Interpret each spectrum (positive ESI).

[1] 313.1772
strong (>30%): 217.195 [C16H25+ loss of C2HNaO3] 313.178 [C18H26NaO3+ precursor]
medium (5-30%): 67.055 [C5H7+] 79.054 [C6H7+] 81.070 [C6H9+] 93.070 [C7H9+] 95.086 [C7H11+] 109.101 [C8H13+] 111.044 [C6H7O2+] 119.086 [C9H11+] 121.101 [C9H13+] 129.055 [C6H9O3+] 133.101 [C10H13+] 135.117 [C10H15+] 235.206 277.217 295.169 295.227
ID: The ion is C18H26NaO3+. Another ion of the same compound would help confirm this. Observed at 5.7 min.

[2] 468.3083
strong (>30%): 104.107 [C5H14NO+] 184.073 [C5H15NO4P+]
medium (5-30%): 60.081 [C3H10N+] 85.029 [C4H5O2+] 86.097 [C5H12N+] 125.000 [C2H6O4P+] 450.297 [C22H45NO6P+ loss of H2O] 468.308 [C22H47NO7P+ precursor]
weak (<5%): 81.070 95.086 285.243
ID: LPC 14:0, C22H46NO7P, [M+H]+; lysophosphatidylcholine by its class-specific fragments. Observed at 5.7 min.

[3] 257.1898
strong (>30%): 173.132 [C13H17+ loss of C5H8O] 239.179 [C18H23+ loss of H2O] 257.190 [C18H25O+ precursor]
medium (5-30%): 81.070 [C6H9+] 117.070 [C9H9+] 129.070 [C10H9+] 131.085 [C10H11+] 143.085 [C11H11+] 145.101 [C11H13+] 155.085 [C12H11+] 157.101 [C12H13+] 159.117 [C12H15+ loss of C6H10O] 169.101 [C13H13+ loss of C5H12O] 171.117 [C13H15+ loss of C5H10O] 183.117 [C14H15+ loss of C4H10O] 197.132 [C15H17+ loss of C3H8O] 213.164 [C16H21+ loss of C2H4O] 215.179 [C16H23+ loss of C2H2O]
ID: The ion is C18H25O+. Observed at 5.7 min.

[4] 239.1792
strong (>30%): 141.070 [C11H9+ loss of C7H14] 169.101 [C13H13+ loss of C5H10] 183.117 [C14H15+ loss of C4H8] 239.179 [C18H23+ precursor]
medium (5-30%): 57.070 [C4H9+] 67.055 [C5H7+] 81.070 [C6H9+] 95.085 [C7H11+] 129.070 [C10H9+] 143.085 [C11H11+ loss of C7H12] 155.086 [C12H11+ loss of C6H12] 157.101 [C12H13+ loss of C6H10] 171.117 [C13H15+ loss of C5H8] 197.132 [C15H17+ loss of C3H6] 211.148 [C16H19+ loss of C2H4]
weak (<5%): 117.070 [C9H9+] 131.085 [C10H11+] 145.101 [C11H13+ loss of C7H10]
ID: The ion is C18H23+. Observed at 5.7 min.

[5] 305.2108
strong (>30%): 137.060 [C8H9O2+]
medium (5-30%): 81.070 [C6H9+] 95.085 [C7H11+] 109.065 [C7H9O+] 111.044 [C6H7O2+] 147.117 [C11H15+] 161.096 [C11H13O+] 175.112 [C12H15O+] 305.212 [C19H29O3+ precursor]
weak (<5%): 67.055 69.070 93.070 107.085 [C8H11+] 109.101 [C8H13+] 121.101 125.060 [C7H9O2+] 161.132 [C12H17+] 259.206 [C18H27O+ loss of CH2O2]
ID: The ion is C19H29O3+. Observed at 5.7 min.

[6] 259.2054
strong (>30%): 105.070 [C8H9+] 241.195 [C18H25+ loss of H2O] 259.206 [C18H27O+ precursor]
medium (5-30%): 81.070 [C6H9+] 91.054 [C7H7+] 117.070 [C9H9+] 119.085 [C9H11+] 131.085 [C10H11+] 133.101 [C10H13+] 145.101 [C11H13+] 147.117 [C11H15+] 159.117 [C12H15+] 161.132 [C12H17+ loss of C6H10O] 171.117 [C13H15+ loss of C5H12O] 173.132 [C13H17+ loss of C5H10O] 175.148 [C13H19+ loss of C5H8O] 185.132 [C14H17+ loss of C4H10O] 199.148 [C15H19+ loss of C3H8O]
ID: The ion is C18H27O+. Observed at 5.7 min.

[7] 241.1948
strong (>30%): 171.117 [C13H15+ loss of C5H10] 241.195 [C18H25+ precursor]
medium (5-30%): 117.070 [C9H9+] 129.070 [C10H9+] 131.085 [C10H11+] 143.085 [C11H11+ loss of C7H14] 145.101 [C11H13+ loss of C7H12] 147.117 [C11H15+ loss of C7H10] 157.101 [C12H13+ loss of C6H12] 159.117 [C12H15+ loss of C6H10] 173.132 [C13H17+ loss of C5H8] 185.132 [C14H17+ loss of C4H8] 199.148 [C15H19+ loss of C3H6] 213.163 [C16H21+ loss of C2H4]
weak (<5%): 95.086 [C7H11+] 105.070 [C8H9+] 121.101 [C9H13+] 133.101 [C10H13+]
ID: The ion is C18H25+. Observed at 5.7 min.

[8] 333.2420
strong (>30%): 105.070 [C8H9+] 175.148 [C13H19+] 241.195 [C18H25+ loss of C3H8O3] 333.242 [C21H33O3+ precursor]
medium (5-30%): 57.034 [C3H5O+] 79.054 [C6H7+] 81.070 [C6H9+] 91.054 [C7H7+] 93.070 [C7H9+] 95.085 [C7H11+] 119.085 [C9H11+] 121.101 [C9H13+] 129.054 [C6H9O3+] 133.101 [C10H13+] 147.117 [C11H15+] 159.117 [C12H15+] 171.117 [C13H15+] 173.132 [C13H17+]
ID: The ion is C21H33O3+. Observed at 5.8 min.

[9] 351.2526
strong (>30%): 81.070 [C6H9+] 93.070 [C7H9+] 95.085 [C7H11+] 105.070 [C8H9+] 107.085 [C8H11+] 119.086 [C9H11+] 121.101 [C9H13+] 133.101 [C10H13+] 135.117 [C10H15+] 147.117 [C11H15+] 149.132 [C11H17+] 161.132 [C12H17+] 175.148 [C13H19+] 241.195 [C18H25+] 259.206 [C18H27O+ loss of C3H8O3] 351.253 [C21H35O4+ precursor]
medium (5-30%): 67.054 [C5H7+] 185.133 [C14H17+]
ID: The ion is C21H35O4+. Observed at 5.8 min.

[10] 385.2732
strong (>30%): 67.055 [C5H7+] 79.054 [C6H7+] 81.070 [C6H9+] 91.054 [C7H7+] 93.070 [C7H9+] 95.086 [C7H11+] 105.070 [C8H9+] 107.085 [C8H11+] 117.070 [C9H9+] 119.086 [C9H11+] 131.085 [C10H11+] 145.101 [C11H13+] 385.275 [C25H37O3+ precursor]
medium (5-30%): 55.055 [C4H7+] 57.034 [C3H5O+] 69.070 [C5H9+] 121.101 [C9H13+] 133.101 [C10H13+]
ID: The ion is C25H37O3+. Observed at 5.8 min.

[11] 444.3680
strong (>30%): 85.028 [C4H5O2+] 444.368 [C25H50NO5+ precursor]
medium (5-30%): 60.081 [C3H10N+]
weak (<5%): 144.102 367.284
ID: CAR 18:0;O, C25H49NO5, [M+H]+; acylcarnitine by its class-specific fragments. Observed at 5.8 min.

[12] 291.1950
strong (>30%): 57.034 [C3H5O+] 91.054 [C7H7+] 117.070 [C9H9+] 119.085 [C9H11+] 131.085 [C10H11+] 157.101 [C12H13+] 175.111 [C12H15O+] 183.117 199.148 [C15H19+ loss of C3H8O3] 201.127 [C14H17O+ loss of C4H10O2] 217.159 [C15H21O+ loss of C3H6O2] 219.138 [C14H19O2+ loss of C4H8O] 273.185 [C18H25O2+ loss of H2O] 291.195 [C18H27O3+ precursor]
medium (5-30%): 93.070 [C7H9+] 105.070 [C8H9+] 133.101 [C10H13+] 255.174 [C18H23O+ loss of 2 H2O]
ID: The ion is C18H27O3+. Observed at 5.9 min.

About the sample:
Source given for the study: environmental samples
Instrument: Q Exactive
Study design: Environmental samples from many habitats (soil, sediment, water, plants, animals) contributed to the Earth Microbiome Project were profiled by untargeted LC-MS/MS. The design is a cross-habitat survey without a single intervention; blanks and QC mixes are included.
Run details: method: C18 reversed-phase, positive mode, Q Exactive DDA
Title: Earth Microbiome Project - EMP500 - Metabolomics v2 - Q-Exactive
